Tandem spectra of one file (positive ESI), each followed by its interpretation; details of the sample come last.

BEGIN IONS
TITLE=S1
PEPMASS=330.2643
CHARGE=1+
55.0548 35 C4H7+
67.0547 78 C5H7+
69.0703 36 C5H9+
71.0860 22 C5H11+
79.0545 39 C6H7+
81.0702 100 C6H9+
83.0494 17 C5H7O+
83.0857 34 C6H11+
91.0544 24 C7H7+
93.0700 75 C7H9+
95.0493 20 C6H7O+
95.0856 63 C7H11+
97.0649 20 C6H9O+
97.1013 23 C7H13+
105.0700 28 C8H9+
107.0856 36 C8H11+
109.1013 59 C8H13+
111.0806 17 C7H11O+
119.0857 32 C9H11+
121.1013 43 C9H13+
123.1169 21 C9H15+
125.0964 21 C8H13O+
133.1014 39 C10H13+
135.1171 38 C10H15+
139.1119 67 C9H15O+
147.1170 30 C11H15+
149.1328 29 C11H17+
151.1119 15 C10H15O+
155.1069 43 C9H15O2+
159.1173 19 C12H15+
161.1329 23 C12H17+
173.1177 43 C9H17O3+
193.1226 20
195.1383 40
277.2167 89 C18H29O2+ loss of 2 H2O + NH3
295.2269 33 C18H31O3+ loss of H2O + NH3
END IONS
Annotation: Likely formula C18H32O4 ([M+NH4]+, ion C18H36NO4+). RT 11.3 min.

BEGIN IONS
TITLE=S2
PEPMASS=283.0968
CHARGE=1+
107.0493 6 C7H7O+
119.0493 19 C8H7O+
147.0442 100 C9H7O2+
241.0862 39 C15H13O3+ loss of C2H2O
END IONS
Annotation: The ion is C17H15O4+. RT 11.1 min.

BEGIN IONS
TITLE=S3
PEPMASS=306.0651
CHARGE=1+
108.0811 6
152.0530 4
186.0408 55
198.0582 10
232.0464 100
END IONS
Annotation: No confident match or formula. RT 11.3 min.

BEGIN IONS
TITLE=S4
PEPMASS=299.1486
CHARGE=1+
55.0548 5 C4H7+
57.0341 7 C3H5O+
61.0289 6 C2H5O2+
69.0339 90 C4H5O+
71.0495 5 C4H7O+
83.0494 27 C5H7O+
85.0286 21 C4H5O2+
87.0443 6 C4H7O2+
99.0440 6 C5H7O2+
103.0391 7 C4H7O3+
107.0856 46 C8H11+
111.0441 24 C6H7O2+
119.0856 6 C9H11+
129.0547 45 C6H9O3+
135.0805 100 C9H11O+
147.0653 23 C6H11O4+
165.0760 15 C6H13O5+
END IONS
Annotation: Likely formula C15H22O6 ([M+H]+, ion C15H23O6+). RT 11.2 min.
Structure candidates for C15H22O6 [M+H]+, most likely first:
Cc1ccc(C2OCC(O)C(C(O)C(O)CO)O2)cc1C 0.14
Cc1ccc(C2OC(CO)C(O)C(C(O)CO)O2)cc1C 0.11
Cc1ccc(C2OCC(O)C(C(O)C(O)CO)O2)c(C)c1 0.05
other 0.70

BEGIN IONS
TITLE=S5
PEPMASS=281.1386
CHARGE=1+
57.0341 10 C3H5O+
61.0289 9 C2H5O2+
69.0339 37 C4H5O+
81.0337 4 C5H5O+
83.0494 11 C5H7O+
85.0286 10 C4H5O2+
91.0391 6 C3H7O3+
107.0856 45 C8H11+
111.0442 8 C6H7O2+
119.0857 6 C9H11+
129.0547 9 C6H9O3+
135.0805 100 C9H11O+
147.0653 8 C6H11O4+
END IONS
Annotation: The ion is C15H21O5+. RT 11.1 min.
Structure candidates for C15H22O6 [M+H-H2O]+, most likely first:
Cc1ccc(C2OC(CO)C(O)C(C(O)CO)O2)cc1C 0.27
Cc1ccc(C2OCC(O)C(C(O)C(O)CO)O2)cc1C 0.09
Cc1ccc(C2OCC(O)C(C(O)C(O)CO)O2)c(C)c1 0.07
other 0.57

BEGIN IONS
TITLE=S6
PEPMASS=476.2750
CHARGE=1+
57.0704 7 C4H9+
69.0704 5 C5H9+
71.0861 6 C5H11+
74.0968 8
89.0600 8
97.0652 5
101.0601 4
113.0420 11
120.9661 22
131.0524 10
133.0862 7
139.9592 4
164.0090 6 C2H8NNaO4P+
176.9932 6 C3H7NaO5P+
195.0033 11 C3H9NaO6P+
313.2744 38 C19H37O3+
353.2660 7 C19H38NaO4+
415.2221 26 C19H37NaO6P+ loss of C2H7NO
433.2335 100 C19H39NaO7P+ loss of C2H5N
476.2765 24 C21H44NNaO7P+ precursor
END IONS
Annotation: [M+Na]+ of C21H44NO7P. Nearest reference: LPE 16:0; the fit is partial. The spectrum gives chain length, not branching or attachment site. Compound class: lysophosphatidylethanolamine. RT 11.6 min.

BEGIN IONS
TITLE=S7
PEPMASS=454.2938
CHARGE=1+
57.0705 13 C4H9+
71.0859 12 C5H11+
81.0702 4 C6H9+
83.0857 4 C6H11+
85.1014 7 C6H13+
95.0857 9 C7H11+
109.1011 5 C8H13+
313.2741 100 C19H37O3+
END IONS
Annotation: Fragments are those of a lysophosphatidylethanolamine. Mass fits LPE 16:0, C21H44NO7P, as [M+H]+. RT 11.5 min.

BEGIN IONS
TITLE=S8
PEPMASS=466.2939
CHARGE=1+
55.0548 5 C4H7+
57.0341 5 C3H5O+
57.0704 4 C4H9+
67.0546 5 C5H7+
69.0703 11 C5H9+
81.0701 9 C6H9+
83.0858 9 C6H11+
95.0857 11 C7H11+
97.1013 7 C7H13+
107.0856 4 C8H11+
109.1013 5 C8H13+
121.1013 7 C9H13+
135.1169 6 C10H15+
325.2741 100 C20H37O3+
END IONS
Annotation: Fragments are those of a lysophosphatidylethanolamine. Mass fits LPE 17:1, C22H44NO7P, as [M+H]+. Double-bond position and branching are not determined. RT 11.4 min.

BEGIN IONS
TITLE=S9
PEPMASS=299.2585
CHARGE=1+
55.0548 19 C4H7+
57.0704 75 C4H9+
67.0547 33 C5H7+
69.0703 52 C5H9+
71.0859 85 C5H11+
79.0545 9 C6H7+
81.0701 100 C6H9+
83.0858 65 C6H11+
85.1014 25 C6H13+
93.0699 13 C7H9+
95.0856 93 C7H11+
97.1013 65 C7H13+
107.0857 25 C8H11+
109.1013 53 C8H13+
111.1170 28 C8H15+
119.0855 15 C9H11+
121.1014 21 C9H13+
123.1169 36 C9H15+
133.1014 25 C10H13+
135.1169 13 C10H15+
137.1326 14 C10H17+
141.1275 28 C9H17O+
147.1169 15 C11H15+
149.1329 12 C11H17+
155.1429 34 C10H19O+
161.1325 15 C12H17+
163.1483 11 C12H19+
175.1482 15
179.1431 11
189.1641 10
235.2424 10 C17H31+ loss of CH2O2 + H2O
245.2268 38 C18H29+ loss of 3 H2O
253.2539 13
263.2373 38 C18H31O+ loss of 2 H2O
281.2482 14 C18H33O2+ loss of H2O
299.2594 20 C18H35O3+ precursor
END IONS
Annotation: Likely formula C18H34O3 ([M+H]+, ion C18H35O3+). Likely class: Fatty Acyls. RT 11.5 min.
Structure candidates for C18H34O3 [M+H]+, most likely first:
9-Oxooctadecanoic acid, CCCCCCCCCC(=O)CCCCCCCC(=O)O 0.46
10-Oxooctadecanoic acid, CCCCCCCCC(=O)CCCCCCCCC(=O)O 0.05
FA 18:1+1O, CCCCCCCCC1OC1CCCCCCCC(=O)O 0.04
other 0.45

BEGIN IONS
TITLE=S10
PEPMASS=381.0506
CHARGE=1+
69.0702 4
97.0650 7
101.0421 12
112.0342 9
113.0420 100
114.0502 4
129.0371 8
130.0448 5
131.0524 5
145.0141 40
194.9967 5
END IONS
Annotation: No confident match or formula. RT 11.4 min.

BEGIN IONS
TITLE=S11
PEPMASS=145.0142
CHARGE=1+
97.0108 6 C5H5S+ loss of CH4S
100.1121 7
111.0264 20 C6H7S+ loss of H2S
112.0342 100
145.0142 81 C6H9S2+ precursor
END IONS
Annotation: The ion is C6H9S2+. RT 11.5 min.
Structure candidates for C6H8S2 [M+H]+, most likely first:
CC1=CSSC=C1C (in silico) 0.10
2,4-dimethylthiophene-3-thiol, Cc1csc(C)c1S 0.07
3,6-dimethyldithiine, CC1=CC=C(C)SS1 0.07
3,4-dimethyldithiine, CC1=C(C)SSC=C1 0.07
other 0.69

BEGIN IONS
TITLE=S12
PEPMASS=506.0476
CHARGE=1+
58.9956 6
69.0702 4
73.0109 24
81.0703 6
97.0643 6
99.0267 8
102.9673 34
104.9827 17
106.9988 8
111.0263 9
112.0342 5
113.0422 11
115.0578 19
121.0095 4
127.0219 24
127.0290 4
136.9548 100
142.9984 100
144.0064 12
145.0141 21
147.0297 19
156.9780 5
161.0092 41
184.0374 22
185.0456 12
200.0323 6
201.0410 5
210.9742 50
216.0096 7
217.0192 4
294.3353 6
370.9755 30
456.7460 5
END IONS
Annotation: No confident match or formula. RT 11.5 min.

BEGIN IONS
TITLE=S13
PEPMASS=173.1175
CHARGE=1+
59.0497 6 C3H7O+
67.0547 75 C5H7+
81.0702 8 C6H9+ loss of C3H8O3
83.0857 5 C6H11+ loss of C3H6O3
86.0967 4
100.1122 9
109.1013 100 C8H13+ loss of CH2O2 + H2O
119.0856 8 C9H11+ loss of 3 H2O
137.0964 4 C9H13O+ loss of 2 H2O
155.1069 8 C9H15O2+ loss of H2O
173.1179 10 C9H17O3+ precursor
END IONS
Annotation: The ion is C9H17O3+. RT 11.3 min.

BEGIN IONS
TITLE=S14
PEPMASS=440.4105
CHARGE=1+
57.0705 5 C4H9+
62.0606 22 C2H8NO+
81.0702 5 C6H9+
84.0810 5 C5H10N+
85.0650 10 C5H9O+
102.0915 23 C5H12NO+
123.1168 5 C9H15+
283.2635 61 C18H35O2+
300.2906 11 C18H38NO2+
340.3215 80 C21H42NO2+
440.4102 100 C27H54NO3+ precursor
END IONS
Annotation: Likely formula C27H53NO3 ([M+H]+, ion C27H54NO3+). Likely class: Fatty Acyls. RT 11.1 min.
Structure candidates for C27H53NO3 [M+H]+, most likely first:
CCCCCCCCCCCCCCCC(=O)OCCN1C(C)(C)CC(O)CC1(C)C (in silico) 0.20
other 0.80

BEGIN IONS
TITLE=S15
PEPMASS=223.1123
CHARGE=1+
105.0336 15 C7H5O+
117.0700 12 C9H9+
145.0649 100 C10H9O+ loss of C6H6
205.1014 16 C16H13+ loss of H2O
223.1121 46 C16H15O+ precursor
END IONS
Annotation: Likely formula C16H14O ([M+H]+, ion C16H15O+). RT 11.5 min.
Structure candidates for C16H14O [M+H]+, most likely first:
4-phenyl-3,4-dihydro-2H-naphthalen-1-one, O=C1CCC(c2ccccc2)c2ccccc21 0.09
Dypnone, CC(=CC(=O)c1ccccc1)c1ccccc1 0.07
other 0.84

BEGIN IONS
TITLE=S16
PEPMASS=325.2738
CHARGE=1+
55.0548 17 C4H7+
57.0341 17 C3H5O+
57.0704 11 C4H9+
67.0546 17 C5H7+
69.0703 34 C5H9+
71.0494 2 C4H7O+
71.0859 6 C5H11+
79.0543 6 C6H7+
81.0701 25 C6H9+
83.0857 29 C6H11+
85.0285 2 C4H5O2+
85.1012 3 C6H13+
93.0700 12 C7H9+
95.0158 2
95.0856 27 C7H11+
97.0649 7 C6H9O+
97.1013 17 C7H13+
99.0804 2 C6H11O+
107.0856 11 C8H11+
109.1012 12 C8H13+
111.0805 5 C7H11O+
111.1167 4 C8H15+
113.0418 5
121.1012 16 C9H13+
123.0808 2 C8H11O+
123.1168 4 C9H15+
125.0961 3 C8H13O+
135.1169 13 C10H15+
137.1325 2 C10H17+
139.1116 2 C9H15O+
149.1328 7 C11H17+
151.1483 2 C11H19+
163.1488 2 C12H19+
177.1631 1 C13H21+
233.2271 2 C17H29+ loss of C3H8O3
325.2741 100 C20H37O3+ precursor
END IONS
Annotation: Likely formula C20H38O4 ([M+H-H2O]+, ion C20H37O3+). Likely class: Glycerolipids. RT 11.4 min.

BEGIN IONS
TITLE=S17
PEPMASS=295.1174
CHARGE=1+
55.0548 5 C4H7+
57.0704 21 C4H9+
67.0547 10 C5H7+
69.0340 5 C4H5O+
71.0859 8 C5H11+
81.0702 12 C6H9+
83.0857 15 C6H11+
85.0286 30 C4H5O2+
93.0699 10 C7H9+
95.0857 9 C7H11+
97.0285 6 C5H5O2+
97.1013 10 C7H13+
99.0805 6 C6H11O+
101.0235 13 C4H5O3+
107.0856 13 C8H11+
109.1012 7 C8H13+
111.0805 5 C7H11O+
119.0856 6 C9H11+
120.0810 5
121.1012 9 C9H13+
123.0804 5 C8H11O+
125.0962 8 C8H13O+
133.0649 100 C9H9O+
133.1012 11 C10H13+
135.1169 7 C10H15+
139.1118 9 C9H15O+
147.1169 5 C11H15+
149.1329 5 C11H17+
151.0757 5 C9H11O2+
161.0967 6 C11H13O+
175.1123 11 C12H15O+
193.1222 12 C12H17O2+
203.1062 6 C13H15O2+ loss of C2H4O4
221.1175 37 C13H17O3+ loss of C2H2O3
239.1283 10 C13H19O4+ loss of C2O2
277.2163 18
END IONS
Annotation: The ion is C15H19O6+. RT 11.1 min.

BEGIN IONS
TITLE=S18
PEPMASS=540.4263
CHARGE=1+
62.0605 5 C2H8NO+
81.0701 18 C6H9+
84.0810 7 C5H10N+
102.0915 33 C5H12NO+
123.1169 45 C9H15+
283.2635 56 C18H35O2+
340.3215 100 C21H42NO2+
366.3373 4 C23H44NO2+
540.4261 18 C31H58NO6+ precursor
END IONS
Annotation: The ion is C31H58NO6+. RT 11.3 min.

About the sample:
Source given for the study: 818|Bacteroides thetaiotaomicron
MS platform: Q Exactive
Sample metadata: medium: PSB; method: C18 reverse phase, positive mode, Q Exactive; extract: C18 SPE, methanol-water (1:1); treatment: Onions extract; time: 72 h
Title: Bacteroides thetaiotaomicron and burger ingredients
